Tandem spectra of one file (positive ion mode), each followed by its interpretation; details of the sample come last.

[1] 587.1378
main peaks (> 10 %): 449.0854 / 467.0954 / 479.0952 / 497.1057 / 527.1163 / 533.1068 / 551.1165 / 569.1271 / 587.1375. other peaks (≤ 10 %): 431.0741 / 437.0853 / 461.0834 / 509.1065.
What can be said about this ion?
Ion formula C26H28NaO14+; adduct and structure open. Observed at 4.0 min.

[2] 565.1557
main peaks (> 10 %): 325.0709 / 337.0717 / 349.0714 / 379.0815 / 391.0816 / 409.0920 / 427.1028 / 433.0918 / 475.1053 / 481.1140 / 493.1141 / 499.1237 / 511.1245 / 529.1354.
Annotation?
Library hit: Isoschaftoside; C26H28O14; [M+H]+; O=c1cc(-c2ccc(O)cc2)oc2c(C3OC(CO)C(O)C(O)C3O)c(O)c(C3OCC(O)C(O)C3O)c(O)c12. Could also be Schaftoside (O=c1cc(-c2ccc(O)cc2)oc2c(C3OCC(O)C(O)C3O)c(O)c(C3OC(CO)C(O)C(O)C3O)c(O)c12). (Phenylpropanoids and polyketides / Flavonoids). Observed at 4.0 min.

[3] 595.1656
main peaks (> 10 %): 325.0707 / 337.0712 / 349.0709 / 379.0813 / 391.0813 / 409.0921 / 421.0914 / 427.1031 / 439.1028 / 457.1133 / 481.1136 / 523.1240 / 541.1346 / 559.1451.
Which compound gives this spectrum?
[M+H]+ of Vicenin 2 (C27H30O15); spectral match. O=c1cc(-c2ccc(O)cc2)oc2c(C3OC(CO)C(O)C(O)C3O)c(O)c(C3OC(CO)C(O)C(O)C3O)c(O)c12 A positional isomer or stereoisomer could give the same spectrum. Observed at 4.0 min.

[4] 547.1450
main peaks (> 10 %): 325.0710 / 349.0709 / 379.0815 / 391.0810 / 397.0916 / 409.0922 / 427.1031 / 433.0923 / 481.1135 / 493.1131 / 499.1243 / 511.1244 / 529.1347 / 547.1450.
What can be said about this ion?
Ion formula C26H27O13+; adduct and structure open. Class: Flavonoids. Observed at 4.0 min.

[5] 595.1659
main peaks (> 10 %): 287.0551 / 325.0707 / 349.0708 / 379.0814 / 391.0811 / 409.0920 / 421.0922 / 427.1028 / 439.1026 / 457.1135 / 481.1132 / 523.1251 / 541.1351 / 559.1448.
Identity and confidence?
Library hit: Vicenin 2; C27H30O15; [M+H]+; O=c1cc(-c2ccc(O)cc2)oc2c(C3OC(CO)C(O)C(O)C3O)c(O)c(C3OC(CO)C(O)C(O)C3O)c(O)c12. Belongs to Phenylpropanoids and polyketides / Flavonoids. Observed at 4.0 min.

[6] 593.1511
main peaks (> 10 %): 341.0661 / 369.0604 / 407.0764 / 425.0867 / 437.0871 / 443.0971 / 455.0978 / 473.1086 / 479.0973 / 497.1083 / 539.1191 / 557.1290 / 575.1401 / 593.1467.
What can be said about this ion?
C27H29O15+; most likely C27H28O15 as [M+H]+. No structure assigned. Observed at 4.0 min.

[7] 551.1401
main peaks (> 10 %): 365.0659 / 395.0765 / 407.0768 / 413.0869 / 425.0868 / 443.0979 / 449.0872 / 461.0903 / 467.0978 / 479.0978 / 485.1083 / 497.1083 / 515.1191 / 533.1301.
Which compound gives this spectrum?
C25H27O14+; most likely C25H26O14 as [M+H]+. No structure assigned. Class: Flavonoids. Observed at 4.1 min.
Chance of each structure for C25H26O14 [M+H]+: 6,8-Di-C-arabionopyranosylluteolin, O=c1cc(-c2ccc(O)c(O)c2)oc2c(C3OCC(O)C(O)C3O)c(O)c(C3OCC(O)C(O)C3O)c(O)c12 (0.20) | not listed (0.80)

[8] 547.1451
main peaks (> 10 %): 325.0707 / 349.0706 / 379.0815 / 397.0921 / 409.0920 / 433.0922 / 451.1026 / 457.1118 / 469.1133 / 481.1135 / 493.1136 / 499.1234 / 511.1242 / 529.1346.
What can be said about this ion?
Ion formula C26H27O13+; adduct and structure open. Class: Flavonoids. Observed at 4.1 min.

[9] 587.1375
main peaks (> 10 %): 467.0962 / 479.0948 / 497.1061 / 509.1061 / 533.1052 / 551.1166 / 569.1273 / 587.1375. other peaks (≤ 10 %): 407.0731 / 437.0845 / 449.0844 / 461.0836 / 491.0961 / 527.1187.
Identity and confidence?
Tentative: Schaftoside (C26H28O14, [M+Na]+), c1(O)c(C2OC(CO)C(O)C(O)C2O)c(O)c2c(=O)cc(-c3ccc(O)cc3)oc2c1C1OCC(O)C(O)C1O, or a close isomer. Ambiguous: Isoschaftoside (O=c1cc(-c2ccc(O)cc2)oc2c(C3OC(CO)C(O)C(O)C3O)c(O)c(C3OCC(O)C(O)C3O)c(O)c12) fits too. Class: Flavonoids. Observed at 4.1 min.

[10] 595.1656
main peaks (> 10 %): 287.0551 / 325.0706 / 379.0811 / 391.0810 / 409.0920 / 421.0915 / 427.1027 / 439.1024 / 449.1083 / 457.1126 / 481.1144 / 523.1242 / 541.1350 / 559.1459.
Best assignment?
Formula C27H30O15, ion [M+H]+. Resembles Vicenin 2 (O=c1cc(-c2ccc(O)cc2)oc2c(C3OC(CO)C(O)C(O)C3O)c(O)c(C3OC(CO)C(O)C(O)C3O)c(O)c12) but not peak for peak; possibly an isomer. Belongs to Phenylpropanoids and polyketides / Flavonoids. Observed at 4.1 min.

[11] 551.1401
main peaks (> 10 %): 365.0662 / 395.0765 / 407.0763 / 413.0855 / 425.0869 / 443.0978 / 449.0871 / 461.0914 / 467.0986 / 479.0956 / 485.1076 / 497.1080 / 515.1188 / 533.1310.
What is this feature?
C25H27O14+; most likely C25H26O14 as [M+H]+. No structure assigned. Class: Flavonoids. Observed at 4.1 min.
Chance of each structure for C25H26O14 [M+H]+: 6,8-Di-C-arabionopyranosylluteolin, O=c1cc(-c2ccc(O)c(O)c2)oc2c(C3OCC(O)C(O)C3O)c(O)c(C3OCC(O)C(O)C3O)c(O)c12 (0.20) | not listed (0.80)

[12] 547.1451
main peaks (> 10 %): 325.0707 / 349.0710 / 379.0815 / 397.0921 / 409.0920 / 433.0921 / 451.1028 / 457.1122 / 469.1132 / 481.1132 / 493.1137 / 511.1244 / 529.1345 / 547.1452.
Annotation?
Ion formula C26H27O13+; adduct and structure open. Class: Flavonoids. Observed at 4.1 min.

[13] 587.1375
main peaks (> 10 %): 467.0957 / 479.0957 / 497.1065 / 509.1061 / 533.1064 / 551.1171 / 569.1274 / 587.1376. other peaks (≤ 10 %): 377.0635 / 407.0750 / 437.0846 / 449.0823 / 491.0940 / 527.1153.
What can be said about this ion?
Tentative: Schaftoside (C26H28O14, [M+Na]+), O=c1cc(-c2ccc(O)cc2)oc2c(C3OCC(O)C(O)C3O)c(O)c(C3OC(CO)C(O)C(O)C3O)c(O)c12, or a close isomer. Could also be Isoschaftoside (O=c1cc(-c2ccc(O)cc2)oc2c(C3OC(CO)C(O)C(O)C3O)c(O)c(C3OCC(O)C(O)C3O)c(O)c12). (Phenylpropanoids and polyketides > Flavonoids). Observed at 4.1 min.

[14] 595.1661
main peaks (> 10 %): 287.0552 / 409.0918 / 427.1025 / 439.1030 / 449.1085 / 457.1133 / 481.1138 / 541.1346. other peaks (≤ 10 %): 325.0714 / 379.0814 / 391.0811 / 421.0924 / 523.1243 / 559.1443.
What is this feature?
Ion formula C27H31O15+; adduct and structure open. Observed at 4.1 min.

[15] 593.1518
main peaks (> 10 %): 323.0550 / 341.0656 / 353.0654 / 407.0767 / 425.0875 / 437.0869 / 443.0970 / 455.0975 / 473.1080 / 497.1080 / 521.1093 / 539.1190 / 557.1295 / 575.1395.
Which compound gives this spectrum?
C27H29O15+; most likely C27H28O15 as [M+H]+. No structure assigned. Observed at 4.1 min.

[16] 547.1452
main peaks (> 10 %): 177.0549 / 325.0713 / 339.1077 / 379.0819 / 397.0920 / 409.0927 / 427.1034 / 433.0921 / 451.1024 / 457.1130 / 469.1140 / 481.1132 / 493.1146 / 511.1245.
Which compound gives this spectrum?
Ion formula C26H27O13+; adduct and structure open. Class: Flavonoids. Observed at 4.1 min.

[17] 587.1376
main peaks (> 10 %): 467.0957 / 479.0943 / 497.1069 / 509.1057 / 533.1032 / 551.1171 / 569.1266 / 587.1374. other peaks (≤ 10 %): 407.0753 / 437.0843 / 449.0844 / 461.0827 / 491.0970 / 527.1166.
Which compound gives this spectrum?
[M+Na]+ of C26H28O14. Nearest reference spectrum Schaftoside, O=c1cc(-c2ccc(O)cc2)oc2c(C3OCC(O)C(O)C3O)c(O)c(C3OC(CO)C(O)C(O)C3O)c(O)c12; the fit is partial, so an isomer is as likely. Could also be Isoschaftoside (O=c1cc(-c2ccc(O)cc2)oc2c(C3OC(CO)C(O)C(O)C3O)c(O)c(C3OCC(O)C(O)C3O)c(O)c12). Compound class: Phenylpropanoids and polyketides / Flavonoids. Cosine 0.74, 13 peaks. Observed at 4.1 min.

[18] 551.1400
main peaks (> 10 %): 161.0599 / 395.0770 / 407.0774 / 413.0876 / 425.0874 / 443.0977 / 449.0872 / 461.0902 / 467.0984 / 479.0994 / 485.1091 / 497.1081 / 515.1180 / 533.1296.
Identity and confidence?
C25H27O14+; most likely C25H26O14 as [M+H]+. No structure assigned. Class: Flavonoids. Observed at 4.1 min.
Chance of each structure for C25H26O14 [M+H]+: 6,8-Di-C-arabionopyranosylluteolin, O=c1cc(-c2ccc(O)c(O)c2)oc2c(C3OCC(O)C(O)C3O)c(O)c(C3OCC(O)C(O)C3O)c(O)c12 (0.20) | not listed (0.80)

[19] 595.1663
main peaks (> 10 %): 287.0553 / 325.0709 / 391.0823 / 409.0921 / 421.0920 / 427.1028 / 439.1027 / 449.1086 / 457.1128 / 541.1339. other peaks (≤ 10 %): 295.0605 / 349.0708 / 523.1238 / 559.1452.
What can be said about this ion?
Ion formula C27H31O15+; adduct and structure open. Observed at 4.1 min.

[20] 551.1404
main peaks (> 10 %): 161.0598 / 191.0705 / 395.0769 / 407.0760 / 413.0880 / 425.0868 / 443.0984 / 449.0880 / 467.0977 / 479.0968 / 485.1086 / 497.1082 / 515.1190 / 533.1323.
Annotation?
C25H27O14+; most likely C25H26O14 as [M+H]+. No structure assigned. Observed at 4.1 min.
Chance of each structure for C25H26O14 [M+H]+: 6,8-Di-C-arabionopyranosylluteolin, O=c1cc(-c2ccc(O)c(O)c2)oc2c(C3OCC(O)C(O)C3O)c(O)c(C3OCC(O)C(O)C3O)c(O)c12 (0.20) | not listed (0.80)

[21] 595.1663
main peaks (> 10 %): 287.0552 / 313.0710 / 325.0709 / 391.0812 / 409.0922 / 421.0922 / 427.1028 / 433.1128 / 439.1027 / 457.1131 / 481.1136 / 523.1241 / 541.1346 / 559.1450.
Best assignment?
Ion formula C27H31O15+; adduct and structure open. Observed at 4.1 min.

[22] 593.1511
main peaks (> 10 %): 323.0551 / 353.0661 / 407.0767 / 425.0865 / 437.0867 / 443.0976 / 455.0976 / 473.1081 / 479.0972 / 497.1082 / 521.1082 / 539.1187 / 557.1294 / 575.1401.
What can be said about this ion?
C27H29O15+; most likely C27H28O15 as [M+H]+. No structure assigned. Observed at 4.1 min.

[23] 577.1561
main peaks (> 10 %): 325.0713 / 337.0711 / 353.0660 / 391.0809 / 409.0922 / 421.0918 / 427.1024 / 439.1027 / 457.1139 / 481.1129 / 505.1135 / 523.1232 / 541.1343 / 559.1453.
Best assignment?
Ion formula C27H29O14+; adduct and structure open. Observed at 4.1 min.

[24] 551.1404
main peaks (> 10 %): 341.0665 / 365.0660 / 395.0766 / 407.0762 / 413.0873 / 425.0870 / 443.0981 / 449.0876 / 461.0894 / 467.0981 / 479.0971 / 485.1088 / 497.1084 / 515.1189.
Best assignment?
C25H27O14+; most likely C25H26O14 as [M+H]+. No structure assigned. Class: Flavonoids. Observed at 4.1 min.
Chance of each structure for C25H26O14 [M+H]+: 6,8-Di-C-arabionopyranosylluteolin, O=c1cc(-c2ccc(O)c(O)c2)oc2c(C3OCC(O)C(O)C3O)c(O)c(C3OCC(O)C(O)C3O)c(O)c12 (0.20) | not listed (0.80)

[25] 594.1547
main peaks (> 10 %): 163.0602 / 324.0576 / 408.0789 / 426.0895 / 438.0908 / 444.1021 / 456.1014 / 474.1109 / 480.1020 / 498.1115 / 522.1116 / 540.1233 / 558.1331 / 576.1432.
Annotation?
Best formula C27H21F2N7O7 as [M+H]+; not identified further. Observed at 4.1 min.

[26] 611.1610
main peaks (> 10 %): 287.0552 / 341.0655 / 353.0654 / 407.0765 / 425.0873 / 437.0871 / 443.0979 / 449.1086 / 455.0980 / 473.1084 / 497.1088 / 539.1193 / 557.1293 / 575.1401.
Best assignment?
Ion formula C27H31O16+; adduct and structure open. Observed at 4.1 min.

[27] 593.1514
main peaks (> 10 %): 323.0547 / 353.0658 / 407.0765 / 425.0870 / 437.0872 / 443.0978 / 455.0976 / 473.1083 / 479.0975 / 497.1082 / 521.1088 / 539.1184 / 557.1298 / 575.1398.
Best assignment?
C27H29O15+; most likely C27H28O15 as [M+H]+. No structure assigned. Observed at 4.2 min.

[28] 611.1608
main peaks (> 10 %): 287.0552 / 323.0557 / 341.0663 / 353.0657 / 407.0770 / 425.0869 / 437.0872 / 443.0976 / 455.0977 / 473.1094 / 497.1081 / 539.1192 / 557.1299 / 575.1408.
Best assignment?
Ion formula C27H31O16+; adduct and structure open. Observed at 4.2 min.

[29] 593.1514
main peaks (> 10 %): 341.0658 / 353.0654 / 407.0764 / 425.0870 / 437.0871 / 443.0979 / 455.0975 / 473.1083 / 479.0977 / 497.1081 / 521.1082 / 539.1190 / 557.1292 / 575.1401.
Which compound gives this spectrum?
C27H29O15+; most likely C27H28O15 as [M+H]+. No structure assigned. Observed at 4.2 min.

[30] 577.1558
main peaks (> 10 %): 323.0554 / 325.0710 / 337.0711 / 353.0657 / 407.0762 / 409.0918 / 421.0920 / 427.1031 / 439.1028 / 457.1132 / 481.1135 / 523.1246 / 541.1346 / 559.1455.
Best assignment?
Ion formula C27H29O14+; adduct and structure open. Observed at 4.2 min.

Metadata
Organism or sample type: Mucuna pruriens
MS platform: Orbitrap Fusion
Study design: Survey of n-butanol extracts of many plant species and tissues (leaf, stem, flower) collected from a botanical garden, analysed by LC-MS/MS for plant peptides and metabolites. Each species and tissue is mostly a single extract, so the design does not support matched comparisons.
Material: leaf
Setting: botanical garden, adult live plants
Title: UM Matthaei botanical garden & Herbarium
